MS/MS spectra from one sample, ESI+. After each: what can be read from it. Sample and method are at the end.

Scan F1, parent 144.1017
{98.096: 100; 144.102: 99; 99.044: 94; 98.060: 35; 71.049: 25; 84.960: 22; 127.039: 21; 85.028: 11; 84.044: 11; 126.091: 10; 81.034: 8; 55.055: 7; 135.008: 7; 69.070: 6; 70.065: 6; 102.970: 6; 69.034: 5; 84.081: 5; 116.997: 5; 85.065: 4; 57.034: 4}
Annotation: Composition C7H14NO2+; not identified further. (p = 1.00). Retention time: 96 s.
Peak formulas, by exact mass: 55.055 = C4H7+ (loss of C3H7NO2); 57.034 = C3H5O+ (loss of C4H9NO); 69.034 = C4H5O+ (loss of C3H9NO); 69.070 = C5H9+ (loss of C2H5NO2); 70.065 = C4H8N+ (loss of C3H6O2); 71.049 = C4H7O+ (loss of C3H7NO); 81.034 = C5H5O+ (loss of C2H9NO); 84.044 = C4H6NO+ (loss of C3H8O); 84.081 = C5H10N+ (loss of C2H4O2); 85.028 = C4H5O2+ (loss of C3H9N); 85.065 = C5H9O+ (loss of C2H5NO); 98.060 = C5H8NO+ (loss of C2H6O); 98.096 = C6H12N+ (loss of CH2O2); 99.044 = C5H7O2+ (loss of C2H7N); 126.091 = C7H12NO+ (loss of H2O); 144.102 = C7H14NO2+ precursor

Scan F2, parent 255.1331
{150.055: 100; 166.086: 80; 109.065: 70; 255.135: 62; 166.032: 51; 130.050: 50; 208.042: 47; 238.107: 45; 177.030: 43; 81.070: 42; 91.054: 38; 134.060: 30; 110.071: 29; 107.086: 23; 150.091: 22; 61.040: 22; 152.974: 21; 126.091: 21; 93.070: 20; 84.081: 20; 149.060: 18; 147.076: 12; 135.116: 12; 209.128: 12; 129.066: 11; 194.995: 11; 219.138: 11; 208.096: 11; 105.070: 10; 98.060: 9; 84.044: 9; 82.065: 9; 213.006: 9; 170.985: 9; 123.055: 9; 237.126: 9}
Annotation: Ion C12H19N2O4+, likely [M+H]+ of C12H18N2O4; structure open. (p = 0.88). Retention time: 111 s.
Candidates for C12H18N2O4 [M+H]+, with the chance of each: CCC=CC=CC(=O)NC(CCC(N)=O)C(=O)O (in silico), p=11%; something else, p=89%
Peak formulas, by exact mass: 81.070 = C6H9+; 82.065 = C5H8N+; 84.044 = C4H6NO+; 84.081 = C5H10N+; 91.054 = C7H7+; 93.070 = C7H9+; 98.060 = C5H8NO+; 105.070 = C8H9+; 107.086 = C8H11+; 109.065 = C7H9O+; 123.055 = C6H7N2O+; 126.091 = C7H12NO+; 129.066 = C5H9N2O2+; 130.050 = C5H8NO3+; 134.060 = C8H8NO+; 135.116 = C10H15+; 147.076 = C5H11N2O3+; 149.060 = C9H9O2+; 150.055 = C8H8NO2+; 150.091 = C9H12NO+; 166.086 = C9H12NO2+ (loss of C3H7NO2); 208.096 = C11H14NO3+ (loss of CH5NO); 209.128 = C11H17N2O2+ (loss of CH2O2); 238.107 = C12H16NO4+ (loss of NH3); 255.135 = C12H19N2O4+ precursor

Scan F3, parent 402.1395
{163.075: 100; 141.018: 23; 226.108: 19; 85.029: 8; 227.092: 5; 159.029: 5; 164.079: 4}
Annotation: Tentative composition C17H24NO10+. (p = 0.82). Retention time: 161 s.
Peak formulas, by exact mass: 85.029 = C4H5O2+; 141.018 = C6H5O4+; 159.029 = C6H7O5+; 163.075 = C10H11O2+; 226.108 = C11H16NO4+; 227.092 = C11H15O5+

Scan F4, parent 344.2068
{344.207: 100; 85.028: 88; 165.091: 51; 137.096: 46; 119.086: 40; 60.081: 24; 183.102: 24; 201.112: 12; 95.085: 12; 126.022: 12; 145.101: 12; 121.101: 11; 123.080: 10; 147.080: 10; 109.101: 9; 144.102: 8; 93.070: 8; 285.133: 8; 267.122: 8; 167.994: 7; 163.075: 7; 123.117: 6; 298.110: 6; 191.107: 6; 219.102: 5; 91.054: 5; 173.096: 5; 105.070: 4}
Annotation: [M+H]+ of CAR 10:2;O2, C17H29NO6 (rule-based lipid annotation). The places of the oxygens and of any double bond are not determined. Retention time: 169 s.
Peak formulas, by exact mass: 60.081 = C3H10N+; 85.028 = C4H5O2+; 91.054 = C7H7+; 93.070 = C7H9+; 95.085 = C7H11+; 105.070 = C8H9+; 109.101 = C8H13+; 119.086 = C9H11+; 121.101 = C9H13+; 123.080 = C8H11O+; 123.117 = C9H15+; 137.096 = C9H13O+; 144.102 = C7H14NO2+; 145.101 = C11H13+; 147.080 = C10H11O+; 163.075 = C10H11O2+; 165.091 = C10H13O2+; 173.096 = C12H13O+; 183.102 = C10H15O3+; 201.112 = C10H17O4+; 267.122 = C14H19O5+ (loss of C3H11NO); 285.133 = C14H21O6+ (loss of C3H9N); 344.207 = C17H30NO6+ precursor

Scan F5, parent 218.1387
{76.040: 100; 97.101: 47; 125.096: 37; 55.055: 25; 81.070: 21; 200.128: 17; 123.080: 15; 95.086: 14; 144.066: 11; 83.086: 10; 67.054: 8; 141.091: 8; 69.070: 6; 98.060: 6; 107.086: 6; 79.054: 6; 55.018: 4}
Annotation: Composition C10H20NO4+; not identified further. (p = 1.00). Retention time: 175 s.
Peak formulas, by exact mass: 55.018 = C3H3O+; 55.055 = C4H7+; 67.054 = C5H7+; 69.070 = C5H9+; 76.040 = C2H6NO2+; 79.054 = C6H7+; 81.070 = C6H9+; 83.086 = C6H11+; 95.086 = C7H11+; 97.101 = C7H13+; 98.060 = C5H8NO+; 107.086 = C8H11+; 123.080 = C8H11O+ (loss of C2H9NO3); 125.096 = C8H13O+ (loss of C2H7NO3); 141.091 = C8H13O2+ (loss of C2H7NO2); 144.066 = C6H10NO3+ (loss of C4H10O); 200.128 = C10H18NO3+ (loss of H2O)

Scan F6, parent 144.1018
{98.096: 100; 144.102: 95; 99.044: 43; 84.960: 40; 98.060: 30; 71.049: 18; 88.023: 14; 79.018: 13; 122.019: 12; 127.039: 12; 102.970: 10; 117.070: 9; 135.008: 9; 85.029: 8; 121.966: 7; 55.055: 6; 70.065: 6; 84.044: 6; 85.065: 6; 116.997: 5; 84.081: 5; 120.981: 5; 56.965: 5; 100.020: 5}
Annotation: Composition C7H14NO2+; not identified further. (p = 1.00). Retention time: 214 s.
Peak formulas, by exact mass: 55.055 = C4H7+ (loss of C3H7NO2); 70.065 = C4H8N+ (loss of C3H6O2); 71.049 = C4H7O+ (loss of C3H7NO); 79.018 = C5H3O+ (loss of C2H11NO); 84.044 = C4H6NO+ (loss of C3H8O); 84.081 = C5H10N+ (loss of C2H4O2); 85.029 = C4H5O2+ (loss of C3H9N); 85.065 = C5H9O+ (loss of C2H5NO); 98.060 = C5H8NO+ (loss of C2H6O); 98.096 = C6H12N+ (loss of CH2O2); 99.044 = C5H7O2+ (loss of C2H7N); 144.102 = C7H14NO2+ precursor

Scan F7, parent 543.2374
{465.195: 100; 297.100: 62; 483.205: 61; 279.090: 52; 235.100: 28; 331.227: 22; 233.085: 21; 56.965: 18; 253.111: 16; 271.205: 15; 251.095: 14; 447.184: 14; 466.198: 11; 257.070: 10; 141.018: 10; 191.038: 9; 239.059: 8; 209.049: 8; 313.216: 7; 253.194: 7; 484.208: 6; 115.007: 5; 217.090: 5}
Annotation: No confident match or formula. Retention time: 220 s.

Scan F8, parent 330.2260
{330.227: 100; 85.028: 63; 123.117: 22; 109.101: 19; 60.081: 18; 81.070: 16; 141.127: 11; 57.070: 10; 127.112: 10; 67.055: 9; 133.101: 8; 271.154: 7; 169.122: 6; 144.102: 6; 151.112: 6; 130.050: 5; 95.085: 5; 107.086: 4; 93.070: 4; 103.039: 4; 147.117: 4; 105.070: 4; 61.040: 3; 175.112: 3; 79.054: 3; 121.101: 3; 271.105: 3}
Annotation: acylcarnitine; CAR 10:1;O; C17H31NO5; [M+H]+. Only the carbons, unsaturation and extra oxygens of the chain are known. Retention time: 226 s.
Peak formulas, by exact mass: 57.070 = C4H9+; 60.081 = C3H10N+; 67.055 = C5H7+; 79.054 = C6H7+; 81.070 = C6H9+; 85.028 = C4H5O2+; 93.070 = C7H9+; 95.085 = C7H11+; 103.039 = C4H7O3+; 105.070 = C8H9+; 107.086 = C8H11+; 109.101 = C8H13+; 121.101 = C9H13+; 123.117 = C9H15+; 127.112 = C8H15O+; 130.050 = C5H8NO3+; 133.101 = C10H13+; 141.127 = C9H17O+; 144.102 = C7H14NO2+; 147.117 = C11H15+; 151.112 = C10H15O+; 169.122 = C10H17O2+; 175.112 = C12H15O+; 271.154 = C14H23O5+ (loss of C3H9N); 330.227 = C17H32NO5+ precursor

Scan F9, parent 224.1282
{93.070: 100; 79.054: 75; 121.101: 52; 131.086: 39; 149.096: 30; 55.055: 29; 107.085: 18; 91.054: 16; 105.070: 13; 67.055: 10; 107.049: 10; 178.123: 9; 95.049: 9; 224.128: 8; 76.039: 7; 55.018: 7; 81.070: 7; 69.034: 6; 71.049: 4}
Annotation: Composition C12H18NO3+; not identified further. Likely class: Carboxylic acids and derivatives. (p = 1.00). Retention time: 248 s.
Peak formulas, by exact mass: 55.018 = C3H3O+; 55.055 = C4H7+; 67.055 = C5H7+; 69.034 = C4H5O+; 71.049 = C4H7O+; 76.039 = C2H6NO2+; 79.054 = C6H7+; 81.070 = C6H9+; 91.054 = C7H7+; 93.070 = C7H9+; 95.049 = C6H7O+; 105.070 = C8H9+; 107.049 = C7H7O+; 107.085 = C8H11+; 121.101 = C9H13+; 131.086 = C10H11+ (loss of C2H7NO3); 149.096 = C10H13O+ (loss of C2H5NO2); 178.123 = C11H16NO+ (loss of CH2O2); 224.128 = C12H18NO3+ precursor

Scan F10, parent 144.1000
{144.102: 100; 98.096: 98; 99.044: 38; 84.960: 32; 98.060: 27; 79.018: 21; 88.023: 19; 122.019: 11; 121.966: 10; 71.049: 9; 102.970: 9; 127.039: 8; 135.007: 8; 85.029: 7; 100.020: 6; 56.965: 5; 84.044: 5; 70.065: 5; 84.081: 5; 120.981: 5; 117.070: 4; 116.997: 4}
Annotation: Composition C7H14NO2+; not identified further. (p = 0.91). Retention time: 250 s.
Peak formulas, by exact mass: 70.065 = C4H8N+ (loss of C3H6O2); 71.049 = C4H7O+ (loss of C3H7NO); 79.018 = C5H3O+ (loss of C2H11NO); 84.044 = C4H6NO+ (loss of C3H8O); 84.081 = C5H10N+ (loss of C2H4O2); 85.029 = C4H5O2+ (loss of C3H9N); 98.060 = C5H8NO+ (loss of C2H6O); 98.096 = C6H12N+ (loss of CH2O2); 99.044 = C5H7O2+ (loss of C2H7N); 144.102 = C7H14NO2+ precursor

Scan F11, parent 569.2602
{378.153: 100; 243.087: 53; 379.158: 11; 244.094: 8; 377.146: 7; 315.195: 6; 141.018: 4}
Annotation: No annotation. Retention time: 252 s.

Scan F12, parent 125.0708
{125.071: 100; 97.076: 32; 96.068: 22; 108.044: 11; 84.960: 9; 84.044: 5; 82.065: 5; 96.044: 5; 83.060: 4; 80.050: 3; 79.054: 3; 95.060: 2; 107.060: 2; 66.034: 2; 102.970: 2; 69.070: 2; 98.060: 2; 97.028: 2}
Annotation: Ion C6H9N2O+, likely [M+H]+ of C6H8N2O; structure open. (p = 0.80). Retention time: 252 s.
Peak formulas, by exact mass: 66.034 = C4H4N+ (loss of C2H5NO); 69.070 = C5H9+ (loss of CN2O); 80.050 = C5H6N+ (loss of CH3NO); 82.065 = C5H8N+ (loss of HNCO); 83.060 = C4H7N2+ (loss of C2H2O); 84.044 = C4H6NO+ (loss of C2H3N); 95.060 = C5H7N2+ (loss of CH2O); 96.044 = C5H6NO+ (loss of CH3N); 97.076 = C5H9N2+ (loss of CO); 98.060 = C5H8NO+ (loss of HCN); 107.060 = C6H7N2+ (loss of H2O); 108.044 = C6H6NO+ (loss of NH3); 125.071 = C6H9N2O+ precursor

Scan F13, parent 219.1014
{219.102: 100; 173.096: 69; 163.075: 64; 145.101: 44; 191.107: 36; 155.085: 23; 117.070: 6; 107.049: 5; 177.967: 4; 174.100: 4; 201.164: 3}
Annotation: Composition C13H15O3+; not identified further. (p = 1.00). Retention time: 258 s.
Candidates for C13H16O4 [M+H-H2O]+, with the chance of each: Ibuprofen carboxy acid, CC(Cc1ccc(C(C)C(=O)O)cc1)C(=O)O, p=30%; something else, p=70%
Peak formulas, by exact mass: 107.049 = C7H7O+; 117.070 = C9H9+; 145.101 = C11H13+ (loss of C2H2O3); 155.085 = C12H11+ (loss of CH2O2 + H2O); 163.075 = C10H11O2+ (loss of C3H4O); 173.096 = C12H13O+ (loss of CH2O2); 191.107 = C12H15O2+ (loss of CO); 219.102 = C13H15O3+ precursor

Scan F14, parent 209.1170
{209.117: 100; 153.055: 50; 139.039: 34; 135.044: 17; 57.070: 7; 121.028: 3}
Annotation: Composition C12H17O3+; not identified further. (p = 1.00). Retention time: 267 s.
Peak formulas, by exact mass: 57.070 = C4H9+; 121.028 = C7H5O2+ (loss of C5H12O); 135.044 = C8H7O2+ (loss of C4H10O); 139.039 = C7H7O3+ (loss of C5H10); 153.055 = C8H9O3+ (loss of C4H8); 209.117 = C12H17O3+ precursor

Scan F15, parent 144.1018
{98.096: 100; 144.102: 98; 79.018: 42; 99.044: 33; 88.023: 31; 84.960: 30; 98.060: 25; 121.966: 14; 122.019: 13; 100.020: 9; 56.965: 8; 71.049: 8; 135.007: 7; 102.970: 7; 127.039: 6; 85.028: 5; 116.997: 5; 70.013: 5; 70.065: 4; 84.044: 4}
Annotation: Composition C7H14NO2+; not identified further. (p = 1.00). Retention time: 280 s.
Peak formulas, by exact mass: 70.065 = C4H8N+ (loss of C3H6O2); 71.049 = C4H7O+ (loss of C3H7NO); 79.018 = C5H3O+ (loss of C2H11NO); 84.044 = C4H6NO+ (loss of C3H8O); 85.028 = C4H5O2+ (loss of C3H9N); 98.060 = C5H8NO+ (loss of C2H6O); 98.096 = C6H12N+ (loss of CH2O2); 99.044 = C5H7O2+ (loss of C2H7N); 144.102 = C7H14NO2+ precursor

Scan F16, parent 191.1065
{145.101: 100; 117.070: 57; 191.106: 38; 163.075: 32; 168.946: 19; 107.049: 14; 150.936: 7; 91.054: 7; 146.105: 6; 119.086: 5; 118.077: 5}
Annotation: Composition C12H15O2+; not identified further. Possibly formed in the source. (p = 1.00). Retention time: 285 s.
Peak formulas, by exact mass: 91.054 = C7H7+; 107.049 = C7H7O+ (loss of C5H8O); 117.070 = C9H9+ (loss of C3H6O2); 119.086 = C9H11+ (loss of C3H4O2); 145.101 = C11H13+ (loss of CH2O2); 163.075 = C10H11O2+ (loss of C2H4); 191.106 = C12H15O2+ precursor

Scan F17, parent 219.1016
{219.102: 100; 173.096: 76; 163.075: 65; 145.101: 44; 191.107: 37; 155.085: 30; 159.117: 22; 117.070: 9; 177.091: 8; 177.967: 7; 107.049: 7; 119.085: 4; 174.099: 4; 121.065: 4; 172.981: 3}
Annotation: Composition C13H15O3+; not identified further. Likely class: Phenylpropanoic acids. (p = 1.00). Retention time: 289 s.
Candidates for C13H16O4 [M+H-H2O]+, with the chance of each: Ibuprofen carboxy acid, CC(Cc1ccc(C(C)C(=O)O)cc1)C(=O)O, p=30%; something else, p=70%
Peak formulas, by exact mass: 107.049 = C7H7O+; 117.070 = C9H9+; 119.085 = C9H11+; 121.065 = C8H9O+ (loss of C5H6O2); 145.101 = C11H13+ (loss of C2H2O3); 155.085 = C12H11+ (loss of CH2O2 + H2O); 163.075 = C10H11O2+ (loss of C3H4O); 173.096 = C12H13O+ (loss of CH2O2); 177.091 = C11H13O2+ (loss of C2H2O); 191.107 = C12H15O2+ (loss of CO); 219.102 = C13H15O3+ precursor

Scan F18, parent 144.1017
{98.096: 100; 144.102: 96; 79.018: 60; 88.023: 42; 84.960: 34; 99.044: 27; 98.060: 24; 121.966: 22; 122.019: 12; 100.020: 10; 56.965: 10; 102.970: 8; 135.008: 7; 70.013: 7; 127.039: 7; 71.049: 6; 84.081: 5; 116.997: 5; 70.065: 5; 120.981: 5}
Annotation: Composition C7H14NO2+; not identified further. (p = 1.00). Retention time: 311 s.
Peak formulas, by exact mass: 70.065 = C4H8N+ (loss of C3H6O2); 71.049 = C4H7O+ (loss of C3H7NO); 79.018 = C5H3O+ (loss of C2H11NO); 84.081 = C5H10N+ (loss of C2H4O2); 98.060 = C5H8NO+ (loss of C2H6O); 98.096 = C6H12N+ (loss of CH2O2); 99.044 = C5H7O2+ (loss of C2H7N); 144.102 = C7H14NO2+ precursor

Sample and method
Organism or sample type: Homo sapiens
Acquired on: Q Exactive
Preparation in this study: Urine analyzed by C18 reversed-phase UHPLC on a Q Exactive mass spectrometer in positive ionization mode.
This injection: material: urine; method: C18 RP-UHPLC positive mode, Q Exactive; clinical group: healthy
Data set: SEED Grants - - Urine
